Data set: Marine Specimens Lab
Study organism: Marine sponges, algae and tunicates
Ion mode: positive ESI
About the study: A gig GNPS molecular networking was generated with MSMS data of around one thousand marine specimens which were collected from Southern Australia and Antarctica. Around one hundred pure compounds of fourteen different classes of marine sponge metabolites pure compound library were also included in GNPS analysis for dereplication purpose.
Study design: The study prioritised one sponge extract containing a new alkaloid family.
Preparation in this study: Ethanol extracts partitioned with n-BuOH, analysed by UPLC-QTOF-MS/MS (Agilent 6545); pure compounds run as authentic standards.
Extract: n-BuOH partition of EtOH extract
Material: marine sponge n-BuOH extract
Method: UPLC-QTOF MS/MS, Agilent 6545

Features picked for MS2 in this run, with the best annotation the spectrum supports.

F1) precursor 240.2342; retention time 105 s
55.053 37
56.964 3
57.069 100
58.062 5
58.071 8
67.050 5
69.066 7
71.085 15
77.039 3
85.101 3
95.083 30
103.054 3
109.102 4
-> Composition C15H30NO+; not identified further.
Peak formulas, by exact mass: 109.102 = C8H13+ loss of C7H17NO | 71.085 = C5H11+ loss of C10H19NO | 57.069 = C4H9+ loss of C11H21NO | 55.053 = C4H7+ loss of C11H23NO

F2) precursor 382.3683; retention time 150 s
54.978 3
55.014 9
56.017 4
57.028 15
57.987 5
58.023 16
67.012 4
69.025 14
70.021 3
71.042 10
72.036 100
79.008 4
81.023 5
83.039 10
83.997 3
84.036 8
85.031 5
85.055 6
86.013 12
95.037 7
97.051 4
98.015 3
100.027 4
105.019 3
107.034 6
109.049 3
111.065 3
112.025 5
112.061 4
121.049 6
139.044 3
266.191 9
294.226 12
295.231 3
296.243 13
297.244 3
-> No confident match or formula.

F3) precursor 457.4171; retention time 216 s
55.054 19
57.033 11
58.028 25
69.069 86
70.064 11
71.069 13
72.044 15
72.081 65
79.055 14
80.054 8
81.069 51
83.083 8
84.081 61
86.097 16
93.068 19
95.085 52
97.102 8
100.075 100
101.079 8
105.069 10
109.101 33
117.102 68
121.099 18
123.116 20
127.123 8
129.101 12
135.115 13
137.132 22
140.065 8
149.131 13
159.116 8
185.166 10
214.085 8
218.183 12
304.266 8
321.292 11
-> Ion C30H53N2O+, likely [M+H]+ of C30H52N2O; structure open.
Peak formulas, by exact mass: 321.292 = C20H37N2O+ loss of C10H16 | 304.266 = C20H34NO+ loss of C10H19N | 185.166 = C10H21N2O+ | 159.116 = C12H15+ | 149.131 = C11H17+ | 137.132 = C10H17+ | 129.101 = C6H13N2O+ | 127.123 = C7H15N2+ | 123.116 = C9H15+ | 117.102 = C5H13N2O+ | 109.101 = C8H13+ | 105.069 = C8H9+ | 100.075 = C5H10NO+ | 97.102 = C7H13+ | 95.085 = C7H11+ | 93.068 = C7H9+ | 86.097 = C5H12N+ | 84.081 = C5H10N+ | 81.069 = C6H9+ | 79.055 = C6H7+ | 72.081 = C4H10N+ | 72.044 = C3H6NO+ | 70.064 = C4H8N+ | 69.069 = C5H9+ | 58.028 = C2H4NO+ | 57.033 = C3H5O+ | 55.054 = C4H7+
